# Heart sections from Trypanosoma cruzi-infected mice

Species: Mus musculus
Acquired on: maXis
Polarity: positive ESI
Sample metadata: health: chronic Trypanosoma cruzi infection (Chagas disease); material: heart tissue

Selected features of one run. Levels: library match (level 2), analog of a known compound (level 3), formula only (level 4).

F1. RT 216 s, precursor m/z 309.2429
> 20 %:
79.0546 [C6H7+],81.0333 [C5H5O+],81.0695 [C6H9+],83.0869 [C6H11+],91.0536 [C7H7+],93.0701 [C7H9+],95.0492 [C6H7O+],97.1020 [C7H13+],119.0862 [C9H11+],277.2168 [C18H29O2+ loss of CH4O]
-> Ion formula C19H33O3+; adduct and structure open.

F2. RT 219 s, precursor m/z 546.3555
> 20 %:
86.0967 [C5H12N+],104.1072 [C5H14NO+],125.0005,184.0744,487.2804 [C23H45NaO7P+ loss of C3H9N],546.3495 [C26H54NNaO7P+ precursor]
5–20 %:
98.9846,146.9820,341.3058 [C21H41O3+],488.2831
-> [M+Na]+ of C26H54NO7P. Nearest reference: LPC 18:0; the fit is partial.

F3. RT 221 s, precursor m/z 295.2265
> 20 %:
79.0530 [C6H7+],81.0327 [C5H5O+],81.0704 [C6H9+],83.0494 [C5H7O+],93.0693 [C7H9+],95.0479 [C6H7O+],95.0851 [C7H11+],183.1386 [C11H19O2+],277.2152 [C18H29O2+ loss of H2O],293.2124
-> Best ion formula, uncertain: C18H31O3+.

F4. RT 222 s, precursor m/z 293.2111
> 20 %:
79.0540 [C6H7+],81.0694 [C6H9+],293.2113 [C18H29O3+ precursor]
5–20 %:
81.0332 [C5H5O+],91.0525 [C7H7+],93.0693 [C7H9+],105.0475,105.0733,107.0504 [C7H7O+],121.0676
-> Ion formula C18H29O3+; adduct and structure open.
Possible structures for C18H28O3 [M+H]+ (probability): 0.15 FA 18:4+1O, CCC=CCC1C(=O)C=CC1CCCCCCCC(=O)O; 0.85 not listed

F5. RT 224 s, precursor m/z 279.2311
> 20 %:
79.0528 [C6H7+],81.0680 [C6H9+],91.0533 [C7H7+],93.0701 [C7H9+],95.0853 [C7H11+],107.0808,121.0397,149.0229
5–20 %:
94.0744,105.0670
-> Ion formula C18H31O2+; adduct and structure open.

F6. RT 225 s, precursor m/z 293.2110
> 20 %:
121.0643 [C8H9O+],293.2103 [C18H29O3+ precursor]
5–20 %:
79.0551 [C6H7+],81.0319 [C5H5O+],81.0701 [C6H9+],91.0553 [C7H7+],95.0479 [C6H7O+],105.0428,107.0487 [C7H7O+],109.0654 [C7H9O+]
-> Ion formula C18H29O3+; adduct and structure open.
Possible structures for C18H28O3 [M+H]+ (probability): 0.15 FA 18:4+1O, CCC=CCC1C(=O)C=CC1CCCCCCCC(=O)O; 0.85 not listed

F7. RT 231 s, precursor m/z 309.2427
> 20 %:
79.0536 [C6H7+],81.0317 [C5H5O+],81.0703 [C6H9+],91.0542 [C7H7+],93.0693 [C7H9+],95.0489 [C6H7O+],105.0702 [C8H9+],109.0655 [C7H9O+],119.0867 [C9H11+],131.0848 [C10H11+]
-> Ion formula C19H33O3+; adduct and structure open.

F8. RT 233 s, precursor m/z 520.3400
> 20 %:
86.0962 [C5H12N+],104.1071 [C5H14NO+],124.9995 [C2H6O4P+],184.0732
5–20 %:
98.9842 [H4O4P+]
≤ 5 %:
95.0848,166.0609 [C5H13NO3P+],185.0750,459.2472,520.3368 [C26H51NO7P+ precursor]
-> LPC 18:2, C26H50NO7P, [M+H]+; lysophosphatidylcholine by its class-specific fragments. Double-bond position and branching are not determined.

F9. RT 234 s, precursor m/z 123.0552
> 20 %:
80.0492 [C5H6N+ loss of HNCO],96.0443 [C5H6NO+ loss of HCN],123.0555 [C6H7N2O+ precursor]
5–20 %:
78.0342 [C5H4N+ loss of CH3NO]
≤ 5 %:
81.0525,106.0295 [C6H4NO+ loss of NH3]
-> [M+H]+ of C6H6N2O: Nicotinamide, NC(=O)c1cccnc1.
Possible structures for C6H6N2O [M+H]+ (probability): 0.90 Nicotinamide, NC(=O)c1cccnc1; 0.10 not listed

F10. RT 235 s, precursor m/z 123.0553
> 20 %:
80.0493 [C5H6N+ loss of HNCO],123.0549 [C6H7N2O+ precursor]
5–20 %:
78.0355 [C5H4N+ loss of CH3NO],96.0451 [C5H6NO+ loss of HCN]
≤ 5 %:
81.0536,105.0420,106.0288 [C6H4NO+ loss of NH3]
-> [M+H]+ of C6H6N2O: Nicotinamide, NC(=O)c1cccnc1. Likely class: Pyridines and derivatives.
Possible structures for C6H6N2O [M+H]+ (probability): 0.90 Nicotinamide, NC(=O)c1cccnc1; 0.10 not listed

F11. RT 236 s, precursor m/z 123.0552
> 20 %:
80.0494 [C5H6N+ loss of HNCO],96.0439 [C5H6NO+ loss of HCN],123.0546 [C6H7N2O+ precursor]
5–20 %:
78.0327 [C5H4N+ loss of CH3NO]
≤ 5 %:
79.0559,81.0510,83.0584,105.0429,106.0275 [C6H4NO+ loss of NH3],106.0701
-> [M+H]+ of C6H6N2O: Nicotinamide, NC(=O)c1cccnc1.
Possible structures for C6H6N2O [M+H]+ (probability): 0.90 Nicotinamide, NC(=O)c1cccnc1; 0.10 not listed

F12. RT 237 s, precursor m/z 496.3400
> 20 %:
86.0963 [C5H12N+],104.1069 [C5H14NO+],124.9997 [C2H6O4P+],184.0737,496.3400 [C24H51NO7P+ precursor]
5–20 %:
98.9845 [H4O4P+]
≤ 5 %:
87.0990,166.0628,185.0773,478.3288
-> LPC 16:0, C24H50NO7P, [M+H]+; lysophosphatidylcholine by its class-specific fragments. The spectrum gives chain length, not branching or attachment site.

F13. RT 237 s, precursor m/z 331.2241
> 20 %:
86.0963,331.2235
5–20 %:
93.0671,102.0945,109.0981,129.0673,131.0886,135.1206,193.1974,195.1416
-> No confident match or formula.

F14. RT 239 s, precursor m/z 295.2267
> 20 %:
79.0542 [C6H7+],81.0338 [C5H5O+],81.0694 [C6H9+],83.0519,91.0530 [C7H7+],93.0692 [C7H9+],95.0856 [C7H11+],121.0666,121.1038,293.2086
-> Ion formula C18H31O3+; adduct and structure open.

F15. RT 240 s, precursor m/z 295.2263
> 20 %:
79.0548 [C6H7+],81.0335 [C5H5O+],81.0689 [C6H9+],91.0547 [C7H7+],95.0482 [C6H7O+],97.0637 [C6H9O+],105.0688 [C8H9+],159.1104,256.2608,293.2104
-> Ion formula C18H31O3+; adduct and structure open.

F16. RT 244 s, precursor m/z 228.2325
> 20 %:
228.2325 [C14H30NO+ precursor]
5–20 %:
81.0681 [C6H9+],83.0853 [C6H11+],84.0816 [C5H10N+],118.9526,210.2194 [C14H28N+ loss of H2O]
≤ 5 %:
108.0878,135.1190,151.0168,177.0316
-> Ion formula C14H30NO+; adduct and structure open.
Possible structures for C14H29NO [M+H]+ (probability): 0.20 2-ethyl-4,4,6-trimethyl-2-pentan-2-yl-1,3-oxazinane, CCCC(C)C1(CC)NC(C)(C)CC(C)O1; 0.03 CCCCCCCC1CC(O)CC(C)N1C (in silico); 0.77 not listed

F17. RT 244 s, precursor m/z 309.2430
> 20 %:
79.0544 [C6H7+],81.0341 [C5H5O+],81.0701 [C6H9+],83.0497 [C5H7O+],83.0860 [C6H11+],93.0679 [C7H9+],95.0463,95.0851 [C7H11+],105.0463,105.0677 [C8H9+]
-> Ion formula C19H33O3+; adduct and structure open. Likely class: Fatty Acyls.

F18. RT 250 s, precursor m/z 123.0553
> 20 %:
80.0497 [C5H6N+ loss of HNCO],123.0551 [C6H7N2O+ precursor]
5–20 %:
78.0328 [C5H4N+ loss of CH3NO],96.0439 [C5H6NO+ loss of HCN]
≤ 5 %:
81.0527,105.0446,106.0262
-> [M+H]+ of C6H6N2O: Nicotinamide, NC(=O)c1cccnc1.
Possible structures for C6H6N2O [M+H]+ (probability): 0.91 Nicotinamide, NC(=O)c1cccnc1; 0.09 not listed

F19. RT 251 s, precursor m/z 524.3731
> 20 %:
86.0967 [C5H12N+],104.1071 [C5H14NO+],124.9998 [C2H6O4P+],184.0737
5–20 %:
88.0396 [C3H6NO2+],98.9841 [H4O4P+],341.3044 [C21H41O3+],524.3703 [C26H55NO7P+ precursor]
≤ 5 %:
126.0037,185.0776
-> [M+H]+ of LPC 18:0, C26H54NO7P (rule-based lipid annotation). The spectrum gives chain length, not branching or attachment site.

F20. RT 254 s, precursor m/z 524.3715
> 20 %:
86.0965 [C5H12N+],104.1066 [C5H14NO+],124.9998 [C2H6O4P+],184.0736
5–20 %:
98.9836 [H4O4P+],341.3055 [C21H41O3+]
≤ 5 %:
86.0610 [C4H8NO+],88.0393 [C3H6NO2+],185.0739,524.3746 [C26H55NO7P+ precursor]
-> lysophosphatidylcholine; LPC 18:0; C26H54NO7P; [M+H]+. Branching and the place of the chain on the backbone are not determined.

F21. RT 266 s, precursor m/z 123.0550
> 20 %:
80.0494 [C5H6N+ loss of HNCO],123.0548 [C6H7N2O+ precursor]
5–20 %:
78.0343 [C5H4N+ loss of CH3NO],96.0435 [C5H6NO+ loss of HCN]
≤ 5 %:
81.0522,105.0457,106.0295 [C6H4NO+ loss of NH3]
-> [M+H]+ of C6H6N2O: Nicotinamide, NC(=O)c1cccnc1. Likely class: Pyridines and derivatives.
Possible structures for C6H6N2O [M+H]+ (probability): 0.91 Nicotinamide, NC(=O)c1cccnc1; 0.09 not listed

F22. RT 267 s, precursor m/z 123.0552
> 20 %:
80.0494 [C5H6N+ loss of HNCO],123.0560 [C6H7N2O+ precursor]
5–20 %:
78.0332 [C5H4N+ loss of CH3NO],96.0445 [C5H6NO+ loss of HCN]
≤ 5 %:
79.0375,81.0545,97.0512,106.0276 [C6H4NO+ loss of NH3]
-> [M+H]+ of C6H6N2O: Nicotinamide, NC(=O)c1cccnc1.
Possible structures for C6H6N2O [M+H]+ (probability): 0.91 Nicotinamide, NC(=O)c1cccnc1; 0.09 not listed

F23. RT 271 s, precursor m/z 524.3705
> 20 %:
86.0965 [C5H12N+],104.1072 [C5H14NO+],124.9996 [C2H6O4P+],184.0738
5–20 %:
86.0596 [C4H8NO+],98.9838 [H4O4P+],341.3084,524.3734 [C26H55NO7P+ precursor]
≤ 5 %:
87.1004,166.0661
-> lysophosphatidylcholine; LPC 18:0; C26H54NO7P; [M+H]+.

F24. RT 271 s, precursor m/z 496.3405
> 20 %:
86.0965 [C5H12N+],98.9843 [H4O4P+],104.1069 [C5H14NO+],124.9999 [C2H6O4P+],184.0745,496.3416 [C24H51NO7P+ precursor]
5–20 %:
86.0595 [C4H8NO+],93.0676,258.1191,494.5679
-> Lipid: LPC 16:0 (C24H50NO7P, [M+H]+). Branching and the place of the chain on the backbone are not determined.

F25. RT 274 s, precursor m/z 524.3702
> 20 %:
86.0595 [C4H8NO+],86.0957 [C5H12N+],98.9841 [H4O4P+],104.1071 [C5H14NO+],124.9988 [C2H6O4P+],184.0728 [C5H15NO4P+],524.3723 [C26H55NO7P+ precursor]
5–20 %:
88.0399 [C3H6NO2+],185.0760,341.3049 [C21H41O3+]
-> Lipid: LPC 18:0 (C26H54NO7P, [M+H]+).

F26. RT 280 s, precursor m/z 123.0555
> 20 %:
80.0492 [C5H6N+ loss of HNCO],96.0432 [C5H6NO+ loss of HCN],123.0550 [C6H7N2O+ precursor]
5–20 %:
78.0337 [C5H4N+ loss of CH3NO]
≤ 5 %:
79.0402,81.0493,82.9329,83.0593,99.0046,106.0318
-> [M+H]+ of C6H6N2O: Nicotinamide, NC(=O)c1cccnc1.
Possible structures for C6H6N2O [M+H]+ (probability): 0.90 Nicotinamide, NC(=O)c1cccnc1; 0.10 not listed

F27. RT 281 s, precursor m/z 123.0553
> 20 %:
80.0497 [C5H6N+ loss of HNCO],123.0552 [C6H7N2O+ precursor]
5–20 %:
78.0335 [C5H4N+ loss of CH3NO],96.0439 [C5H6NO+ loss of HCN]
≤ 5 %:
80.9432,81.0510,83.0660,98.9536,106.0307
-> [M+H]+ of C6H6N2O: Nicotinamide, NC(=O)c1cccnc1.
Possible structures for C6H6N2O [M+H]+ (probability): 0.90 Nicotinamide, NC(=O)c1cccnc1; 0.10 not listed

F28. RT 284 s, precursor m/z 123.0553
> 20 %:
80.0491 [C5H6N+ loss of HNCO],123.0556 [C6H7N2O+ precursor]
5–20 %:
78.0345 [C5H4N+ loss of CH3NO],96.0443 [C5H6NO+ loss of HCN]
≤ 5 %:
79.0542,81.0547,96.0675,97.0499,105.0407,106.0279 [C6H4NO+ loss of NH3]
-> [M+H]+ of C6H6N2O: Nicotinamide, NC(=O)c1cccnc1.
Possible structures for C6H6N2O [M+H]+ (probability): 0.91 Nicotinamide, NC(=O)c1cccnc1; 0.09 not listed

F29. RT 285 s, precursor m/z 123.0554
> 20 %:
80.0492 [C5H6N+ loss of HNCO],123.0551 [C6H7N2O+ precursor]
5–20 %:
78.0338 [C5H4N+ loss of CH3NO],96.0446 [C5H6NO+ loss of HCN]
≤ 5 %:
82.0613,83.0581
-> [M+H]+ of C6H6N2O: Nicotinamide, NC(=O)c1cccnc1. Likely class: Pyridines and derivatives.
Possible structures for C6H6N2O [M+H]+ (probability): 0.90 Nicotinamide, NC(=O)c1cccnc1; 0.10 not listed

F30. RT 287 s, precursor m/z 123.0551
> 20 %:
80.0495 [C5H6N+ loss of HNCO],123.0552 [C6H7N2O+ precursor]
5–20 %:
78.0339 [C5H4N+ loss of CH3NO],96.0445 [C5H6NO+ loss of HCN]
≤ 5 %:
81.0525,84.0822,97.0445,106.0275 [C6H4NO+ loss of NH3]
-> [M+H]+ of C6H6N2O: Nicotinamide, NC(=O)c1cccnc1.
Possible structures for C6H6N2O [M+H]+ (probability): 0.90 Nicotinamide, NC(=O)c1cccnc1; 0.10 not listed

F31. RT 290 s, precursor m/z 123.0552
> 20 %:
80.0495 [C5H6N+ loss of HNCO],123.0556 [C6H7N2O+ precursor]
5–20 %:
78.0332 [C5H4N+ loss of CH3NO],81.0523,96.0448 [C5H6NO+ loss of HCN]
≤ 5 %:
83.0596,105.0701,106.0368,107.0572
-> [M+H]+ of C6H6N2O: Nicotinamide, NC(=O)c1cccnc1.
Possible structures for C6H6N2O [M+H]+ (probability): 0.90 Nicotinamide, NC(=O)c1cccnc1; 0.10 not listed

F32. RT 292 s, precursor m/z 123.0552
> 20 %:
80.0495 [C5H6N+ loss of HNCO],123.0556 [C6H7N2O+ precursor]
5–20 %:
78.0335 [C5H4N+ loss of CH3NO],96.0446 [C5H6NO+ loss of HCN]
≤ 5 %:
83.0593,105.0439,106.0332,108.0325,111.0293
-> [M+H]+ of C6H6N2O: Nicotinamide, NC(=O)c1cccnc1. Likely class: Pyridines and derivatives.
Possible structures for C6H6N2O [M+H]+ (probability): 0.91 Nicotinamide, NC(=O)c1cccnc1; 0.09 not listed

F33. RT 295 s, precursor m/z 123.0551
> 20 %:
80.0497 [C5H6N+ loss of HNCO],123.0554 [C6H7N2O+ precursor]
5–20 %:
78.0335 [C5H4N+ loss of CH3NO],96.0451 [C5H6NO+ loss of HCN]
≤ 5 %:
81.0520,83.0606,106.0305
-> [M+H]+ of C6H6N2O: Nicotinamide, NC(=O)c1cccnc1.
Possible structures for C6H6N2O [M+H]+ (probability): 0.90 Nicotinamide, NC(=O)c1cccnc1; 0.10 not listed

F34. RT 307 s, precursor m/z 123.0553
> 20 %:
80.0498 [C5H6N+ loss of HNCO],123.0557 [C6H7N2O+ precursor]
5–20 %:
78.0341 [C5H4N+ loss of CH3NO],81.0561,96.0443 [C5H6NO+ loss of HCN]
≤ 5 %:
83.0607,105.0463,106.0273
-> [M+H]+ of C6H6N2O: Nicotinamide, NC(=O)c1cccnc1.
Possible structures for C6H6N2O [M+H]+ (probability): 0.90 Nicotinamide, NC(=O)c1cccnc1; 0.10 not listed

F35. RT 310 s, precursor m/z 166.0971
> 20 %:
83.0611 [C4H7N2+ loss of C4H5NO],124.0866 [C6H10N3+ loss of C2H2O]
5–20 %:
84.0452 [C4H6NO+ loss of C4H6N2],125.0919,166.1008
≤ 5 %:
80.0517,103.0517,107.0595,116.0492
-> C8H12N3O+; most likely C8H11N3O as [M+H]+. No structure assigned. Likely class: Organonitrogen compounds.
Possible structures for C8H11N3O [M+H]+ (probability): 0.05 N-(4,6-dimethylpyrimidin-2-yl)acetamide, CC(=O)Nc1nc(C)cc(C)n1; 0.05 N-(2,5-dimethylpyrimidin-4-yl)acetamide, CC(=O)Nc1nc(C)ncc1C (in silico); 0.90 not listed

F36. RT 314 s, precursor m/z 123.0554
> 20 %:
80.0493 [C5H6N+ loss of HNCO],123.0550 [C6H7N2O+ precursor]
5–20 %:
78.0334 [C5H4N+ loss of CH3NO],83.0591,96.0453 [C5H6NO+ loss of HCN]
≤ 5 %:
81.0504,105.0420,106.0270 [C6H4NO+ loss of NH3],121.0890
-> [M+H]+ of C6H6N2O: Nicotinamide, NC(=O)c1cccnc1.
Possible structures for C6H6N2O [M+H]+ (probability): 0.90 Nicotinamide, NC(=O)c1cccnc1; 0.10 not listed

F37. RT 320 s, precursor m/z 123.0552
> 20 %:
80.0498 [C5H6N+ loss of HNCO],96.0449 [C5H6NO+ loss of HCN],123.0554 [C6H7N2O+ precursor]
5–20 %:
78.0334 [C5H4N+ loss of CH3NO],106.0289 [C6H4NO+ loss of NH3]
≤ 5 %:
81.0520,83.0595,98.0749,105.0475
-> [M+H]+ of C6H6N2O: Nicotinamide, NC(=O)c1cccnc1. Likely class: Pyridines and derivatives.
Possible structures for C6H6N2O [M+H]+ (probability): 0.90 Nicotinamide, NC(=O)c1cccnc1; 0.10 not listed

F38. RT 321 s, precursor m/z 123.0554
> 20 %:
80.0494 [C5H6N+ loss of HNCO],123.0555 [C6H7N2O+ precursor]
5–20 %:
78.0337 [C5H4N+ loss of CH3NO],83.0597,96.0446 [C5H6NO+ loss of HCN]
≤ 5 %:
106.0286
-> [M+H]+ of C6H6N2O: Nicotinamide, NC(=O)c1cccnc1. Likely class: Pyridines and derivatives.
Possible structures for C6H6N2O [M+H]+ (probability): 0.90 Nicotinamide, NC(=O)c1cccnc1; 0.10 not listed
